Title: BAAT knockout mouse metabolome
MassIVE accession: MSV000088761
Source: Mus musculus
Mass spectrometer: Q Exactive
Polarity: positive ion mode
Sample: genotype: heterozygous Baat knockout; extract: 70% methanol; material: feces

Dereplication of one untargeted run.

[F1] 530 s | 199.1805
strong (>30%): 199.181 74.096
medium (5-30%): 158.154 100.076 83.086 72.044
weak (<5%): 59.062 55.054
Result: Ion C11H23N2O+, likely [M+H]+ of C11H22N2O; structure open. Likely class: Organic carbonic acids and derivatives.
Structure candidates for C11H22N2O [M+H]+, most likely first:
  3-cyclohexyl-1,1-diethylurea, CCN(CC)C(=O)NC1CCCCC1, p=20%
  other, p=80%
Annotated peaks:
  199.181 = precursor
  158.154 = C9H20NO+
  100.076 = C5H10NO+
  83.086 = C6H11+
  74.096 = C4H12N+
  72.044 = C3H6NO+
  55.054 = C4H7+

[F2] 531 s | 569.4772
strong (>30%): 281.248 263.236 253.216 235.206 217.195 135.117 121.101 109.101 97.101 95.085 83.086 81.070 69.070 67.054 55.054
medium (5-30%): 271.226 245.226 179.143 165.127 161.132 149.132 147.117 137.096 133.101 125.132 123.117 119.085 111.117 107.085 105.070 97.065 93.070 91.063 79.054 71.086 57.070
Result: Tentative composition C34H65O6+.
Annotated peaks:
  281.248 = C18H33O2+
  271.226 = C16H31O3+
  263.236 = C18H31O+
  253.216 = C16H29O2+
  245.226 = C18H29+
  235.206 = C16H27O+
  217.195 = C16H25+
  179.143 = C12H19O+
  165.127 = C11H17O+
  161.132 = C12H17+
  149.132 = C11H17+
  147.117 = C11H15+
  137.096 = C9H13O+
  135.117 = C10H15+
  133.101 = C10H13+
  125.132 = C9H17+
  123.117 = C9H15+
  121.101 = C9H13+
  119.085 = C9H11+
  111.117 = C8H15+
  109.101 = C8H13+
  107.085 = C8H11+
  105.070 = C8H9+
  97.101 = C7H13+
  97.065 = C6H9O+
  95.085 = C7H11+
  93.070 = C7H9+
  83.086 = C6H11+
  81.070 = C6H9+
  79.054 = C6H7+
  71.086 = C5H11+
  69.070 = C5H9+
  67.054 = C5H7+
  57.070 = C4H9+
  55.054 = C4H7+

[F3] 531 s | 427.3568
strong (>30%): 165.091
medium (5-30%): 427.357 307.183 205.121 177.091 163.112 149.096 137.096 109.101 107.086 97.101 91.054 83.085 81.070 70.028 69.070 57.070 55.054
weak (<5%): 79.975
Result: Composition C29H47O2+; not identified further.
Annotated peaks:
  427.357 = precursor
  205.121 = C13H17O2+
  177.091 = C11H13O2+
  165.091 = C10H13O2+
  163.112 = C11H15O+
  149.096 = C10H13O+
  137.096 = C9H13O+
  109.101 = C8H13+
  107.086 = C8H11+
  97.101 = C7H13+
  91.054 = C7H7+
  83.085 = C6H11+
  81.070 = C6H9+
  69.070 = C5H9+
  57.070 = C4H9+
  55.054 = C4H7+

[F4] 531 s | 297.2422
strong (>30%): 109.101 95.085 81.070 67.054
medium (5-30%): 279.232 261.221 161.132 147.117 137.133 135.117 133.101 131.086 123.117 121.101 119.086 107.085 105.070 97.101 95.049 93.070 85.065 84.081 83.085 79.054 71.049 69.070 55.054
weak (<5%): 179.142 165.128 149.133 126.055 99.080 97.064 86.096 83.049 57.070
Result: Composition C18H33O3+; not identified further.
Annotated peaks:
  279.232 = C18H31O2+
  261.221 = C18H29O+
  179.142 = C12H19O+
  165.128 = C11H17O+
  161.132 = C12H17+
  149.133 = C11H17+
  147.117 = C11H15+
  137.133 = C10H17+
  135.117 = C10H15+
  133.101 = C10H13+
  131.086 = C10H11+
  123.117 = C9H15+
  121.101 = C9H13+
  119.086 = C9H11+
  109.101 = C8H13+
  107.085 = C8H11+
  105.070 = C8H9+
  99.080 = C6H11O+
  97.101 = C7H13+
  97.064 = C6H9O+
  95.085 = C7H11+
  95.049 = C6H7O+
  93.070 = C7H9+
  85.065 = C5H9O+
  83.085 = C6H11+
  81.070 = C6H9+
  79.054 = C6H7+
  71.049 = C4H7O+
  69.070 = C5H9+
  67.054 = C5H7+
  57.070 = C4H9+
  55.054 = C4H7+

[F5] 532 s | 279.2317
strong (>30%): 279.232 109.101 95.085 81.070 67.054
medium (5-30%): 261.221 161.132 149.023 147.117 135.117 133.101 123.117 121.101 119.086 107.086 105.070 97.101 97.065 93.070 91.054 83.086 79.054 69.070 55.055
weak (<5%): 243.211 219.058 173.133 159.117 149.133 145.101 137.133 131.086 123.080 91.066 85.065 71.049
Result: Composition C18H31O2+; not identified further. Likely class: Fatty Acyls.
Annotated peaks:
  279.232 = precursor
  261.221 = C18H29O+
  161.132 = C12H17+
  147.117 = C11H15+
  145.101 = C11H13+
  137.133 = C10H17+
  135.117 = C10H15+
  133.101 = C10H13+
  123.117 = C9H15+
  123.080 = C8H11O+
  121.101 = C9H13+
  119.086 = C9H11+
  109.101 = C8H13+
  107.086 = C8H11+
  105.070 = C8H9+
  97.101 = C7H13+
  97.065 = C6H9O+
  95.085 = C7H11+
  93.070 = C7H9+
  91.054 = C7H7+
  83.086 = C6H11+
  81.070 = C6H9+
  79.054 = C6H7+
  69.070 = C5H9+
  67.054 = C5H7+
  55.055 = C4H7+

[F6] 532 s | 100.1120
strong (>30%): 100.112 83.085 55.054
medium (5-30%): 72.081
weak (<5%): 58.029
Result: Composition C6H14N+; not identified further. Likely class: Organonitrogen compounds.
Annotated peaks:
  100.112 = precursor
  83.085 = C6H11+
  72.081 = C4H10N+
  55.054 = C4H7+

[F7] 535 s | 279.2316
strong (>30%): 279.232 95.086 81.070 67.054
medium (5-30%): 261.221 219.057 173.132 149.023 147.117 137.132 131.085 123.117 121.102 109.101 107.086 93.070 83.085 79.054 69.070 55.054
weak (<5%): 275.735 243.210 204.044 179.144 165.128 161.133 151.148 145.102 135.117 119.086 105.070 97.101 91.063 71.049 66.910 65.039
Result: Composition C18H31O2+; not identified further. Likely class: Fatty Acyls.
Annotated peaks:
  279.232 = precursor
  261.221 = C18H29O+
  165.128 = C11H17O+
  147.117 = C11H15+
  137.132 = C10H17+
  135.117 = C10H15+
  131.085 = C10H11+
  123.117 = C9H15+
  121.102 = C9H13+
  109.101 = C8H13+
  107.086 = C8H11+
  105.070 = C8H9+
  95.086 = C7H11+
  93.070 = C7H9+
  83.085 = C6H11+
  81.070 = C6H9+
  79.054 = C6H7+
  69.070 = C5H9+
  67.054 = C5H7+
  55.054 = C4H7+

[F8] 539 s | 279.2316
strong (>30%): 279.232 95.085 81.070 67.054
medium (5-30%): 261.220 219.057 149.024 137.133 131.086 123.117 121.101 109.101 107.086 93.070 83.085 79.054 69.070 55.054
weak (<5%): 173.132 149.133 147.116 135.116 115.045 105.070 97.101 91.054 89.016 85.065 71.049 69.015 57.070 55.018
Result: Composition C18H31O2+; not identified further.
Annotated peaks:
  279.232 = precursor
  261.220 = C18H29O+
  137.133 = C10H17+
  135.116 = C10H15+
  131.086 = C10H11+
  123.117 = C9H15+
  121.101 = C9H13+
  109.101 = C8H13+
  107.086 = C8H11+
  105.070 = C8H9+
  95.085 = C7H11+
  93.070 = C7H9+
  91.054 = C7H7+
  83.085 = C6H11+
  81.070 = C6H9+
  79.054 = C6H7+
  69.070 = C5H9+
  67.054 = C5H7+
  55.054 = C4H7+

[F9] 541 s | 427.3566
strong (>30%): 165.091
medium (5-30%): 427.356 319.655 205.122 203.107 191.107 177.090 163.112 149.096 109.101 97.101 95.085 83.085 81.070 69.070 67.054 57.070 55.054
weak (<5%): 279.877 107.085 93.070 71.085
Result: Composition C29H47O2+; not identified further. Likely class: Prenol lipids.
Annotated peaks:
  427.356 = precursor
  205.122 = C13H17O2+
  203.107 = C13H15O2+
  191.107 = C12H15O2+
  177.090 = C11H13O2+
  165.091 = C10H13O2+
  163.112 = C11H15O+
  149.096 = C10H13O+
  109.101 = C8H13+
  107.085 = C8H11+
  97.101 = C7H13+
  95.085 = C7H11+
  93.070 = C7H9+
  83.085 = C6H11+
  81.070 = C6H9+
  71.085 = C5H11+
  69.070 = C5H9+
  67.054 = C5H7+
  57.070 = C4H9+
  55.054 = C4H7+

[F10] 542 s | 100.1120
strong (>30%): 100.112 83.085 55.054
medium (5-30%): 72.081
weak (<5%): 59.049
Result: Composition C6H14N+; not identified further. Likely class: Organonitrogen compounds.
Annotated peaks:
  100.112 = precursor
  83.085 = C6H11+
  72.081 = C4H10N+
  55.054 = C4H7+

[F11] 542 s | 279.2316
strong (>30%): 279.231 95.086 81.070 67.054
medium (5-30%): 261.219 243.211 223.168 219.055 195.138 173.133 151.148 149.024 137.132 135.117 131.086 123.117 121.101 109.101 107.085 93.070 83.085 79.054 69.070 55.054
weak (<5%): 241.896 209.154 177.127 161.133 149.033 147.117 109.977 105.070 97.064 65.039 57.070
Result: Composition C18H31O2+; not identified further. Likely class: Fatty Acyls.
Annotated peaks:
  279.231 = precursor
  243.211 = C18H27+
  209.154 = C13H21O2+
  195.138 = C12H19O2+
  161.133 = C12H17+
  151.148 = C11H19+
  147.117 = C11H15+
  137.132 = C10H17+
  135.117 = C10H15+
  131.086 = C10H11+
  123.117 = C9H15+
  121.101 = C9H13+
  109.101 = C8H13+
  107.085 = C8H11+
  105.070 = C8H9+
  97.064 = C6H9O+
  95.086 = C7H11+
  93.070 = C7H9+
  83.085 = C6H11+
  81.070 = C6H9+
  79.054 = C6H7+
  69.070 = C5H9+
  67.054 = C5H7+
  55.054 = C4H7+

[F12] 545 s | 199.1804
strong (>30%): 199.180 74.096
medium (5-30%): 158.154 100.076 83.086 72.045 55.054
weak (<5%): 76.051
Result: Ion C11H23N2O+, likely [M+H]+ of C11H22N2O; structure open. Likely class: Organic carbonic acids and derivatives.
Structure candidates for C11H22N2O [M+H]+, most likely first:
  3-cyclohexyl-1,1-diethylurea, CCN(CC)C(=O)NC1CCCCC1, p=20%
  other, p=80%
Annotated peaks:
  199.180 = precursor
  158.154 = C9H20NO+
  100.076 = C5H10NO+
  83.086 = C6H11+
  74.096 = C4H12N+
  72.045 = C3H6NO+
  55.054 = C4H7+

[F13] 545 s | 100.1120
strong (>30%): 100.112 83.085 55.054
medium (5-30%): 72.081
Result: Composition C6H14N+; not identified further.
Annotated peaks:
  100.112 = precursor
  83.085 = C6H11+
  72.081 = C4H10N+
  55.054 = C4H7+

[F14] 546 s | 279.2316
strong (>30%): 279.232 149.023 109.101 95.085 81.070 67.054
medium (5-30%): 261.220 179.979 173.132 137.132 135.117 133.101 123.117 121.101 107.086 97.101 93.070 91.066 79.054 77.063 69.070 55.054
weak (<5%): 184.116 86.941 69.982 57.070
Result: Composition C18H31O2+; not identified further. Likely class: Fatty Acyls.
Annotated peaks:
  279.232 = precursor
  261.220 = C18H29O+
  137.132 = C10H17+
  135.117 = C10H15+
  133.101 = C10H13+
  123.117 = C9H15+
  121.101 = C9H13+
  109.101 = C8H13+
  107.086 = C8H11+
  97.101 = C7H13+
  95.085 = C7H11+
  93.070 = C7H9+
  81.070 = C6H9+
  79.054 = C6H7+
  69.070 = C5H9+
  67.054 = C5H7+
  57.070 = C4H9+
  55.054 = C4H7+

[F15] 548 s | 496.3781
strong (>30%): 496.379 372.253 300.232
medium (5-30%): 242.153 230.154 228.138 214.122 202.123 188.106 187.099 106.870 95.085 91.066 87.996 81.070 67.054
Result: Tentative composition C32H50NO3+.
Annotated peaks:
  496.379 = precursor
  372.253 = C23H34NO3+
  300.232 = C20H30NO+
  242.153 = C16H20NO+
  230.154 = C15H20NO+
  228.138 = C15H18NO+
  214.122 = C14H16NO+
  202.123 = C13H16NO+
  188.106 = C12H14NO+
  95.085 = C7H11+
  81.070 = C6H9+
  67.054 = C5H7+

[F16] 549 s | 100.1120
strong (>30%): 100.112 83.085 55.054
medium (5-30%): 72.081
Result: Composition C6H14N+; not identified further. Likely class: Organonitrogen compounds.
Annotated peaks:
  100.112 = precursor
  83.085 = C6H11+
  72.081 = C4H10N+
  55.054 = C4H7+

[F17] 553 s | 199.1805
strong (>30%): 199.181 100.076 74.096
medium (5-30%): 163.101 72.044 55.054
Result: Ion C11H23N2O+, likely [M+H]+ of C11H22N2O; structure open. Likely class: Organic carbonic acids and derivatives.
Structure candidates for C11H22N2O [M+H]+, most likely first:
  3-cyclohexyl-1,1-diethylurea, CCN(CC)C(=O)NC1CCCCC1, p=20%
  other, p=80%
Annotated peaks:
  199.181 = precursor
  100.076 = C5H10NO+
  74.096 = C4H12N+
  72.044 = C3H6NO+
  55.054 = C4H7+

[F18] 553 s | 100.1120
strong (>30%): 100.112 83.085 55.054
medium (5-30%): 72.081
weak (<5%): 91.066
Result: Composition C6H14N+; not identified further. Likely class: Organonitrogen compounds.
Annotated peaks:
  100.112 = precursor
  83.085 = C6H11+
  72.081 = C4H10N+
  55.054 = C4H7+
